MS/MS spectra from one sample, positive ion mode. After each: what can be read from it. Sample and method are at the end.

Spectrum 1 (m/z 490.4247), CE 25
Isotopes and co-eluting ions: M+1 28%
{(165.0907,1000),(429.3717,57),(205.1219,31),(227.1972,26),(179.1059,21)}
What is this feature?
Composition C31H56NO3+; not identified further. Class: Prenol lipids. Retention time: 296 s.
Peak assignments: 165.0907: C10H13O2+; 429.3717: C29H49O2+ loss of C2H7NO

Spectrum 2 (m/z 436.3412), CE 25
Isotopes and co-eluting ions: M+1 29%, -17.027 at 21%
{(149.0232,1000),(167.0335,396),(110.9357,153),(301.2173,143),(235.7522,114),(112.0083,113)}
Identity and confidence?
Composition C26H46NO4+; not identified further. Retention time: 291 s.
Structure candidates for C26H42O4 [M+NH4]+, most likely first: Dinonyl phthalate, CCCCCCCCCOC(=O)c1ccccc1C(=O)OCCCCCCCCC 0.16; 2-octadecoxycarbonylbenzoic acid, CCCCCCCCCCCCCCCCCCOC(=O)c1ccccc1C(=O)O 0.09; Octyl decyl phthalate, CCCCCCCCCCOC(=O)c1ccccc1C(=O)OCCCCCCCC 0.06; bis(2-ethylheptyl) benzene-1,2-dicarboxylate, CCCCCC(CC)COC(=O)c1ccccc1C(=O)OCC(CC)CCCCC 0.05; 2-octadecan-3-yloxycarbonylbenzoic acid, CCCCCCCCCCCCCCCC(CC)OC(=O)c1ccccc1C(=O)O 0.03; not listed 0.61
Peak assignments: 149.0232: C8H5O3+; 167.0335: C8H7O4+

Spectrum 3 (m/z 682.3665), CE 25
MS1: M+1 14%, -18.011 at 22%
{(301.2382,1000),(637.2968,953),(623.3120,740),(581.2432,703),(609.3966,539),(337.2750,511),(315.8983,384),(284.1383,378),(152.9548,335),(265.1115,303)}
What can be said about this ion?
No confident match or formula. Retention time: 295 s.

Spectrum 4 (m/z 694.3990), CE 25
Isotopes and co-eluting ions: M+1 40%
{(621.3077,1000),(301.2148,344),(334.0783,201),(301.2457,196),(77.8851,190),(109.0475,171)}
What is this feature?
No confident match or formula. Retention time: 292 s.

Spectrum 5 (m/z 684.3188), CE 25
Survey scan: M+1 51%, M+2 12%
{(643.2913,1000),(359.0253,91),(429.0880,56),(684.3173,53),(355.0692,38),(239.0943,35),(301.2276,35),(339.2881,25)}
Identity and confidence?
No confident match or formula. Retention time: 292 s.

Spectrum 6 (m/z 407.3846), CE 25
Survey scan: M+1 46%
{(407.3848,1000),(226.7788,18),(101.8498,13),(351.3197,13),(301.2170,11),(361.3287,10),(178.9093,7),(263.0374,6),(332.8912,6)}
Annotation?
No confident match or formula. Retention time: 294 s.

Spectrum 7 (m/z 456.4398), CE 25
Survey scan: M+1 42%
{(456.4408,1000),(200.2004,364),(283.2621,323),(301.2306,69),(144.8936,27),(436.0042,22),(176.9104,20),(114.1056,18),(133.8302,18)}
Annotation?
Not annotated. Retention time: 295 s.

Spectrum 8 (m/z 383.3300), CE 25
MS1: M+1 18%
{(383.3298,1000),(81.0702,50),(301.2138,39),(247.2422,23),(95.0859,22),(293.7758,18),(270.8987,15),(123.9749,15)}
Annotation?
Composition C27H43O+; not identified further. Retention time: 291 s.
Structure candidates, most likely first: 3,5-cholestadien-7-one, CC(C)CCCC(C)C1CCC2C3C(=O)C=C4C=CCCC4(C)C3CCC12C as [M+H]+ 0.28; 7-Oxocholesterol, CC(C)CCCC(C)C1CCC2C3C(=O)C=C4CC(O)CCC4(C)C3CCC12C as [M+H-H2O]+ 0.13; CC(C)CCCC(C)C1CCC2C3C(C=O)=C4C=CCCC4(C)C3CCC12C as [M+H]+ 0.07; CC1=C(C#CC2=CCCC3(C)C2CCC3C(C)CCCC(C)C)CC(O)CC1 as [M+H]+ 0.05; CC(C)CCCC(C)C1CCC2C3CC(=O)C4=CC=CCC4(C)C3CCC12C as [M+H]+ 0.03; not listed 0.44
Peak assignments: 81.0702: C6H9+; 95.0859: C7H11+; 247.2422: C18H31+; 383.3298: C27H43O+ precursor

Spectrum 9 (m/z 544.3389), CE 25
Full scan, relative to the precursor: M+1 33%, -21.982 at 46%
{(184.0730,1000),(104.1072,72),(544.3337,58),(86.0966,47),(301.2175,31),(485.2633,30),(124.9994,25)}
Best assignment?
Lipid: LPC 20:4 (C28H50NO7P, [M+H]+). Retention time: 288 s.
Peak assignments: 86.0966: C5H12N+; 104.1072: C5H14NO+; 184.0730: C5H15NO4P+

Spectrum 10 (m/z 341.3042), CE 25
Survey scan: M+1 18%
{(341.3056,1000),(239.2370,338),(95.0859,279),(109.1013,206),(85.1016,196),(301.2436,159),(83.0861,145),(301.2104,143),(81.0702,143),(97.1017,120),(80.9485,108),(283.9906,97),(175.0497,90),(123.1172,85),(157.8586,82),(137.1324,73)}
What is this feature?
Composition C21H41O3+; not identified further. Retention time: 291 s.
Structure candidates for C21H40O3 [M+H]+, most likely first: Glycidyl stearate, CCCCCCCCCCCCCCCCCC(=O)OCC1CO1 0.10; not listed 0.90
Peak assignments: 81.0702: C6H9+; 83.0861: C6H11+; 85.1016: C6H13+; 95.0859: C7H11+; 97.1017: C7H13+; 109.1013: C8H13+; 123.1172: C9H15+; 137.1324: C10H17+; 239.2370: C16H31O+; 341.3056: C21H41O3+ precursor

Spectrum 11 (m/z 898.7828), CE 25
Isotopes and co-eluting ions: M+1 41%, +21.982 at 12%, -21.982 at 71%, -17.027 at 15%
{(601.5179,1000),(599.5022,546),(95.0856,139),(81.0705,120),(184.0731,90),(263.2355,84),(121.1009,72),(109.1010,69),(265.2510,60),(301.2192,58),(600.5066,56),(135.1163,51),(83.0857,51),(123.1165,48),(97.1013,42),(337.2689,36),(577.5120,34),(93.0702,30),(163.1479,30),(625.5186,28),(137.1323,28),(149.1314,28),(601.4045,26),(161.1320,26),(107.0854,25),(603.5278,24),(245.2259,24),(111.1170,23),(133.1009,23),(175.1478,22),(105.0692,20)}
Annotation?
Lipid: TG 54:5 (C57H100O6, [M+NH4]+). Retention time: 295 s.
Peak assignments: 81.0705: C6H9+; 83.0857: C6H11+; 95.0856: C7H11+; 97.1013: C7H13+; 109.1010: C8H13+; 121.1009: C9H13+; 123.1165: C9H15+; 135.1163: C10H15+; 599.5022: C39H67O4+; 601.5179: C39H69O4+

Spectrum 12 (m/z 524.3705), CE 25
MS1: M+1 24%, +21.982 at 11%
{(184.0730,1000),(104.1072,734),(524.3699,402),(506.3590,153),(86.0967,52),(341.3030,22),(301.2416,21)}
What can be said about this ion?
Level 3: LPC 18:0 | C26H54NO7P | [M+H]+. Retention time: 293 s.
Peak assignments: 86.0967: C5H12N+; 104.1072: C5H14NO+; 184.0730: C5H15NO4P+; 506.3590: C26H53NO6P+ loss of H2O; 524.3699: C26H55NO7P+ precursor

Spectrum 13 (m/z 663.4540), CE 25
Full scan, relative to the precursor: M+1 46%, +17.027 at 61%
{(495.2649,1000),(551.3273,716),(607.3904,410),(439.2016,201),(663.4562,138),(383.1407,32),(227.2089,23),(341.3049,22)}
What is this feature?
Putatively Tris(2,4-di-tert-butylphenyl)phosphate (C42H63O4P, [M+H]+): C(C)(C)(C)c1ccc(OP(=O)(Oc2ccc(C(C)(C)C)cc2C(C)(C)C)Oc2ccc(C(C)(C)C)cc2C(C)(C)C)c(C(C)(C)C)c1. Class: Organic acids and derivatives / Organic phosphoric acids and derivatives. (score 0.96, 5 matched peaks). Retention time: 289 s.
Peak assignments: 383.1407: C22H24O4P+; 495.2649: C30H40O4P+; 551.3273: C34H48O4P+; 607.3904: C38H56O4P+ loss of C4H8; 663.4562: C42H64O4P+ precursor

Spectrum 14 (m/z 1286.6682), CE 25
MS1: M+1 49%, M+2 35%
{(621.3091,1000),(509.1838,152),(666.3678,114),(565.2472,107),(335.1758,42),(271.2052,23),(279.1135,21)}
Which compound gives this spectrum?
No confident match or formula. Retention time: 296 s.

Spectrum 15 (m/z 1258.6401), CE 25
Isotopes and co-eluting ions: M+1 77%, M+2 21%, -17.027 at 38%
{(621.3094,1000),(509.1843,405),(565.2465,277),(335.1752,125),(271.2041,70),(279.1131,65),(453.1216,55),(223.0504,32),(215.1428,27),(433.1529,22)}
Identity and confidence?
Unassigned. Retention time: 295 s.

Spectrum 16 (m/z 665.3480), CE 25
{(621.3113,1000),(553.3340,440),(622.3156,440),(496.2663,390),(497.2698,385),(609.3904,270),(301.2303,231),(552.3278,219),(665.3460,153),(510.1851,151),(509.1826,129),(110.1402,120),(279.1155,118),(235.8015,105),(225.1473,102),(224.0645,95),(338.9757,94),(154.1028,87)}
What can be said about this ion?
Unknown. Retention time: 294 s.

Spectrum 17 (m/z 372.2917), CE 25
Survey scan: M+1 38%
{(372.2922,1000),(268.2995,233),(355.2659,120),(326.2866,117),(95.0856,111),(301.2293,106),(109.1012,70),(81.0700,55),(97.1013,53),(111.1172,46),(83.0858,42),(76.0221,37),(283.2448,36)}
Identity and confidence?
Ion C21H42NO2S+, likely [M+H]+ of C21H41NO2S; structure open. Class: Carboxylic acids and derivatives. Retention time: 293 s.
Structure candidates for C21H41NO2S [M+H]+, most likely first: CCCCCCCCCCCCCCCCCC1NC(C(=O)O)CS1 (in silico) 0.22; not listed 0.78
Peak assignments: 76.0221: C2H6NS+; 81.0700: C6H9+; 83.0858: C6H11+; 95.0856: C7H11+; 97.1013: C7H13+; 109.1012: C8H13+; 111.1172: C8H15+; 268.2995: C18H38N+; 283.2448: C18H35S+ loss of C3H7NO2; 355.2659: C21H39O2S+ loss of NH3; 372.2922: C21H42NO2S+ precursor

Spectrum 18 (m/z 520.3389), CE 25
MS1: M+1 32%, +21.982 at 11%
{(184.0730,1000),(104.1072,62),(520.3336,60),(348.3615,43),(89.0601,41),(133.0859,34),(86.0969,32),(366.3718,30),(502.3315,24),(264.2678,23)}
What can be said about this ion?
Lipid: LPC 18:2 (C26H50NO7P, [M+H]+). Retention time: 290 s.
Peak assignments: 104.1072: C5H14NO+; 184.0730: C5H15NO4P+; 348.3615: C24H46N+

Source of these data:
Species: Mus musculus
MS platform: Thermo Q Exactive Plus Orbitrap
Method: positive mode, reversed phase C18
Treatment: 24 h fasting then N-acetylcysteine
Genotype: wild type
Material: liver
Time: 3 h NAC
This injection: chromatography: Reversed phase; ACQUITY UPLC CSH C18 (100 x 2.1mm,1.7um)
Study: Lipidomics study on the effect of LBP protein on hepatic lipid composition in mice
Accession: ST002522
